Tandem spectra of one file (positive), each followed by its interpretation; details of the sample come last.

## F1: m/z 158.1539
{"ions": {"158.1540": [100, "precursor"],"102.0918": [36, "C5H12NO+ (C4H8 lost)"],"57.0707": [9, "C4H9+"],"53.0032": 5}}
Call: Likely formula C9H19NO ([M+H]+, ion C9H20NO+). Observed at 12.1 min.
Ranked candidates for C9H19NO [M+H]+: N-tert-butyl-2,2-dimethylpropanamide, CC(C)(C)NC(=O)C(C)(C)C: 12% | N,N-dibutylformamide, CCCCN(C=O)CCCC: 6% | 3-(tert-butylamino)pentan-2-one, CCC(NC(C)(C)C)C(C)=O: 3% | something else: 79%

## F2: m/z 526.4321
{"ions": {"89.0604": 100,"327.2007": [70, "C14H31O8+"],"133.0861": 62,"526.4310": [22, "precursor"],"177.1124": 17,"125.8975": 4}}
Call: Likely formula C27H56O8 ([M+NH4]+, ion C27H60NO8+). Likely class: Organooxygen compounds. Observed at 12.2 min.
Ranked candidates for C27H56O8 [M+NH4]+: CCCCCCCCCCCCCOCCOCCOCCOCCOCCOCCOCCO: 19% | CCCCCCCCCCCC(C)OCCOCCOCCOCCOCCOCCOCCO (in silico): 10% | something else: 71%

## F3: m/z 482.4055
{"ions": {"89.0603": 100,"283.1750": [98, "C12H27O7+"],"133.0860": 55,"130.1591": 38,"465.3790": [13, "C25H53O7+ (NH3 lost)"],"177.1128": 11,"482.4049": [7, "precursor"],"459.2459": 5}}
Call: The ion is C25H56NO7+. Observed at 12.2 min.

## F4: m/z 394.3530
{"ions": {"195.1226": [100, "C8H19O5+"],"89.0603": 67,"133.0860": 36,"107.0708": [8, "C4H11O3+"],"377.3270": [7, "C21H45O5+ (NH3 lost)"],"151.0964": [6, "C6H15O4+"],"177.1131": 6}}
Call: Likely formula C21H44O5 ([M+NH4]+, ion C21H48NO5+). Likely class: Organooxygen compounds. Observed at 12.3 min.
Ranked candidates for C21H44O5 [M+NH4]+: 2-[2-[2-(2-tridecoxyethoxy)ethoxy]ethoxy]ethanol, CCCCCCCCCCCCCOCCOCCOCCOCCO: 13% | 2-[2-[2-(2-tridecan-7-yloxyethoxy)ethoxy]ethoxy]ethanol, CCCCCCC(CCCCCC)OCCOCCOCCOCCO: 6% | CCCCCCCCCCCC(C)OCCOCCOCCOCCO (in silico): 4% | something else: 77%

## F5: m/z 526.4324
{"ions": {"327.2012": [100, "C14H31O8+"],"89.0604": 97,"133.0861": 57,"526.4335": [33, "precursor"],"177.1123": 13,"327.2374": 7,"283.1733": 6,"87.0448": [6, "C4H7O2+"],"390.4563": 5,"235.7512": 4}}
Call: Likely formula C27H56O8 ([M+NH4]+, ion C27H60NO8+). Likely class: Organooxygen compounds. Observed at 12.3 min.
Ranked candidates for C27H56O8 [M+NH4]+: CCCCCCCCCCCCCOCCOCCOCCOCCOCCOCCOCCO: 19% | CCCCCCCCCCCC(C)OCCOCCOCCOCCOCCOCCOCCO (in silico): 10% | something else: 71%

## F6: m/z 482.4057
{"ions": {"283.1753": [100, "C12H27O7+"],"89.0604": 65,"130.1591": 58,"133.0861": 44,"465.3799": [12, "C25H53O7+ (NH3 lost)"],"177.1125": 12,"482.4030": [10, "precursor"],"403.0289": 8,"460.2305": 6,"310.9103": 6,"257.0141": 6,"172.1161": 6,"65.9826": 5,"52.9609": 5}}
Call: The ion is C25H56NO7+. Observed at 12.3 min.

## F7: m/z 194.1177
{"ions": {"194.1175": [100, "precursor"],"135.0441": [72, "C8H7O2+ (C3H9N lost)"],"58.0660": [21, "C3H8N+"],"62.9182": 3,"109.9796": 3}}
Call: Likely formula C11H15NO2 ([M+H]+, ion C11H16NO2+). Observed at 12.3 min.
Ranked candidates for C11H15NO2 [M+H]+: 1,3-Benzodioxolylbutanamine, CCC(N)Cc1ccc2c(c1)OCO2: 12% | something else: 88%

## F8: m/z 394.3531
{"ions": {"195.1225": [100, "C8H19O5+"],"89.0602": 75,"377.3253": [46, "C21H45O5+ (NH3 lost)"],"133.0859": 40,"85.1014": [10, "C6H13+"],"71.0861": [9, "C5H11+"],"107.0708": [7, "C4H11O3+"],"177.1121": 5,"160.9381": 5,"151.0968": [5, "C6H15O4+"],"74.0971": 4}}
Call: Likely formula C21H44O5 ([M+NH4]+, ion C21H48NO5+). Observed at 12.4 min.
Ranked candidates for C21H44O5 [M+NH4]+: 2-[2-[2-(2-tridecoxyethoxy)ethoxy]ethoxy]ethanol, CCCCCCCCCCCCCOCCOCCOCCOCCO: 30% | 2-[2-[2-[2-(11-methyldodecoxy)ethoxy]ethoxy]ethoxy]ethanol, CC(C)CCCCCCCCCCOCCOCCOCCOCCO: 5% | something else: 65%

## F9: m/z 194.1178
{"ions": {"194.1175": [100, "precursor"],"135.0442": [52, "C8H7O2+ (C3H9N lost)"],"58.0660": [18, "C3H8N+"],"167.9763": 4,"137.9412": 3,"113.8562": 3,"69.9603": 3}}
Call: Likely formula C11H15NO2 ([M+H]+, ion C11H16NO2+). Observed at 12.4 min.
Ranked candidates for C11H15NO2 [M+H]+: 1,3-Benzodioxolylbutanamine, CCC(N)Cc1ccc2c(c1)OCO2: 11% | something else: 89%

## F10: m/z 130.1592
{"ions": {"130.1592": [100, "precursor"],"74.0972": [21, "C4H12N+ (C4H8 lost)"],"57.0708": [15, "C4H9+ (C4H11N lost)"],"59.0613": 1}}
Call: The ion is C8H20N+. Likely class: Organonitrogen compounds. Observed at 12.4 min.

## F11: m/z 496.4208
{"ions": {"89.0602": 100,"283.1747": [83, "C12H27O7+"],"133.0857": 43,"177.1121": 14,"496.4211": [11, "precursor"],"479.3932": [6, "C26H55O7+ (NH3 lost)"]}}
Call: Likely formula C26H54O7 ([M+NH4]+, ion C26H58NO7+). Observed at 12.5 min.
Ranked candidates for C26H54O7 [M+NH4]+: 3,6,9,12,15,18-Hexaoxadotriacontan-1-ol, CCCCCCCCCCCCCCOCCOCCOCCOCCOCCOCCO: 30% | CCCCCCCCCCCCC(C)OCCOCCOCCOCCOCCOCCO (in silico): 7% | something else: 63%

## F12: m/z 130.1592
{"ions": {"130.1591": [100, "precursor"],"74.0972": [23, "C4H12N+ (C4H8 lost)"],"57.0708": [14, "C4H9+ (C4H11N lost)"],"59.0613": 1}}
Call: The ion is C8H20N+. Observed at 12.6 min.

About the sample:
Species: Pueraria montana var. lobata
MS platform: orbitrap Q-Exactive focus
Preparation in this study: Freeze-dried aqueous decoction of roots dissolved in KBR buffer (200 µg/mL), exposed to jejunum in Ussing chambers for 100 min; UHPLC BEH C18, water/acetonitrile with formic acid, Q-Exactive Focus, positive MS/MS.
Material: root aqueous extract
Project: 2107 absorption Pueraria montana lobata
